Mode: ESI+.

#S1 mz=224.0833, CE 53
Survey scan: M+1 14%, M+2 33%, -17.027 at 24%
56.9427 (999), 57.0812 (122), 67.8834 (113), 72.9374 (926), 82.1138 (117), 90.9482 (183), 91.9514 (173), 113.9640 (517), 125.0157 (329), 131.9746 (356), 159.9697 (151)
Unknown. RT 31.2 min.

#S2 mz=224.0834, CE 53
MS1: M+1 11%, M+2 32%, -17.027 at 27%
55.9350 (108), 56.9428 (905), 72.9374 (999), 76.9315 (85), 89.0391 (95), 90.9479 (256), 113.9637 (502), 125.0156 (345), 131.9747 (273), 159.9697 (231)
No annotation. RT 30.8 min.

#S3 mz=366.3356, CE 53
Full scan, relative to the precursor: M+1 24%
55.0548 (352, C4H7+), 67.0545 (999, C5H7+), 74.0573 (280), 79.0546 (469, C6H7+), 81.0702 (444, C6H9+), 91.0096 (369), 95.0852 (352, C7H11+), 138.9082 (368), 142.8199 (362), 366.3387 (686, C23H44NO2+ (precursor))
Composition C23H44NO2+; not identified further. Estimated probability 0.99. RT 28.5 min.

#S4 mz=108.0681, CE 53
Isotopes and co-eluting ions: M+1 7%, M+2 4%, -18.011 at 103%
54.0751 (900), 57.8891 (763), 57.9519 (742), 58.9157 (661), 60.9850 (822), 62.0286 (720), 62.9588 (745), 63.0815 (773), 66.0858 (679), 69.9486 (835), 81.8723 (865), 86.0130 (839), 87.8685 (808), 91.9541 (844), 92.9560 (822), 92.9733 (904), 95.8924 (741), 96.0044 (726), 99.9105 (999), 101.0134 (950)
Unassigned. RT 28.4 min.

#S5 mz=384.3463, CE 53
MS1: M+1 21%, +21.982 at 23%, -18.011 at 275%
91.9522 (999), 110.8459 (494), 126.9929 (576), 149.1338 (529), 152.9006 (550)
Unassigned. RT 30.0 min.

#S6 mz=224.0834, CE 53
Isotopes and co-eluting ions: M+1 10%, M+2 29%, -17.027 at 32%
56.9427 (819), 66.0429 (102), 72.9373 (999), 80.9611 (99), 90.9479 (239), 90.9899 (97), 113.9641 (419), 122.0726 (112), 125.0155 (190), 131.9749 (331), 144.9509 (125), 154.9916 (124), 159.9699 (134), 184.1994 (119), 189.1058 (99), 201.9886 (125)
Unknown. RT 31.6 min.

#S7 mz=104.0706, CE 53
58.0656 (847, C3H8N+ loss of CH2O2), 60.0812 (999, C3H10N+ loss of CO2), 77.0681 (113)
Likely formula C4H9NO2 ([M+H]+, ion C4H10NO2+). Estimated probability 0.93. RT 32.9 min.
Structure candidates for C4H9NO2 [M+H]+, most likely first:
- N-Ethylglycine, CCNCC(=O)O 0.30
- Dimethylglycine, CN(C)CC(=O)O 0.09
- 2-aminobutyric acid, CCC(N)C(=O)O 0.05
- none of these 0.56

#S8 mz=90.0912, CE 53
70.0651 (204), 72.0811 (999, C4H10N+ loss of H2O), 78.9279 (185), 90.0917 (530, C4H12NO+ (precursor))
Likely formula C4H11NO ([M+H]+, ion C4H12NO+). Estimated probability 0.93. RT 30.4 min.
Structure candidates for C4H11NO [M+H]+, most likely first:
- Dimethylethanolamine, CN(C)CCO 0.41
- 2-(ethylamino)ethanol, CCNCCO 0.08
- propan-2-yloxymethanamine, CC(C)OCN 0.04
- none of these 0.47

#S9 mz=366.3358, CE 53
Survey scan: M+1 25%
67.0546 (490, C5H7+), 81.0700 (300, C6H9+), 141.8597 (220), 366.3375 (999, C23H44NO2+ (precursor))
Composition C23H44NO2+; not identified further. Estimated probability 0.96. RT 28.9 min.

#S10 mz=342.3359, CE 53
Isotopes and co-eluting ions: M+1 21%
57.0703 (741, C4H9+), 126.0213 (240), 142.8427 (289), 283.2637 (999, C18H35O2+ loss of C3H9N), 342.3384 (349, C21H44NO2+ (precursor))
Composition C21H44NO2+; not identified further. Estimated probability 0.97. RT 28.6 min.
Structure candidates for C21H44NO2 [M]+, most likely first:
- hexadecanoylcholine, CCCCCCCCCCCCCCCC(=O)OCC[N+](C)(C)C 0.13
- none of these 0.87

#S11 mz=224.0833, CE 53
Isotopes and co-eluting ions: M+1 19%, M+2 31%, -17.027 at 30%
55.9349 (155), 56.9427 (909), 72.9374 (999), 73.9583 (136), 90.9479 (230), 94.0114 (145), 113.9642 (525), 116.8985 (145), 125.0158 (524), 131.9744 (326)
No confident match or formula. RT 32.4 min.

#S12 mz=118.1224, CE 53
55.0548 (275, C4H7+ loss of C2H9NO), 58.0656 (999, C3H8N+ loss of C3H8O), 59.0734 (443), 60.0812 (92, C3H10N+ loss of C3H6O), 72.0811 (974, C4H10N+ loss of C2H6O), 96.8726 (94), 118.1229 (182, C6H16NO+ (precursor))
Composition C6H16NO+; not identified further. Class: Organonitrogen compounds. Estimated probability 1.00. RT 28.9 min.
Structure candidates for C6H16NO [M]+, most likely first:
- 2-methylcholine, CC(O)C[N+](C)(C)C 0.10
- none of these 0.90

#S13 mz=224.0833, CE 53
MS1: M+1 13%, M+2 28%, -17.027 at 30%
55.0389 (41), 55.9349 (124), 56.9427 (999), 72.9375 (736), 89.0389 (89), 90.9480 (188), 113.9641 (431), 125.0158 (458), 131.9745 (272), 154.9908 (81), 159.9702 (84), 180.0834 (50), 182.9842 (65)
Not annotated. RT 28.4 min.

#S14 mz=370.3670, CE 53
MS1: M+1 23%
57.0702 (721, C4H9+), 197.2124 (585), 300.9924 (612), 311.2953 (685, C20H39O2+ loss of C3H9N), 370.3674 (999, C23H48NO2+ (precursor))
Composition C23H48NO2+; not identified further. Estimated probability 0.93. RT 30.1 min.

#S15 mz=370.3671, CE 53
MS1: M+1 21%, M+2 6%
55.9093 (270), 57.0704 (376, C4H9+), 93.0574 (336), 123.9218 (328), 311.2945 (595, C20H39O2+ loss of C3H9N), 370.3684 (999, C23H48NO2+ (precursor))
Composition C23H48NO2+; not identified further. Estimated probability 0.91. RT 30.8 min.

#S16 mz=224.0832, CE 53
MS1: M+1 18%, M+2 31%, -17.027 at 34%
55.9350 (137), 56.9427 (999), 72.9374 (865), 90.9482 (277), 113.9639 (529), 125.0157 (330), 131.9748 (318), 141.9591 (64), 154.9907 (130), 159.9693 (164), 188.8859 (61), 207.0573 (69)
Not annotated. RT 28.8 min.

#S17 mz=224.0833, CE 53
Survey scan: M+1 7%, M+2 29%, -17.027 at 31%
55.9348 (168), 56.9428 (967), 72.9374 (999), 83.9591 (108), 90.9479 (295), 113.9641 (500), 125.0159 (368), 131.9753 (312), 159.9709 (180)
Unassigned. RT 32.0 min.

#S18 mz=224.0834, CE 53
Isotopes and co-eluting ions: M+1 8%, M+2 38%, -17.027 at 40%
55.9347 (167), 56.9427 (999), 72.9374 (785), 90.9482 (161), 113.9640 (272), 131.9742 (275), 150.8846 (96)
Unknown. RT 32.9 min.

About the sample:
Sample origin: Rattus norvegicus
MS platform: Thermo Q Exactive Orbitrap
Sample metadata: treatment: vehicle (saline); time: 3 weeks treatment; material: serum; health: chronic social isolation (depression model); chromatography: HILIC; SeQuant ZIC-HILIC (150 x 2.1mm,5um); group: Chronic social isolation
Project: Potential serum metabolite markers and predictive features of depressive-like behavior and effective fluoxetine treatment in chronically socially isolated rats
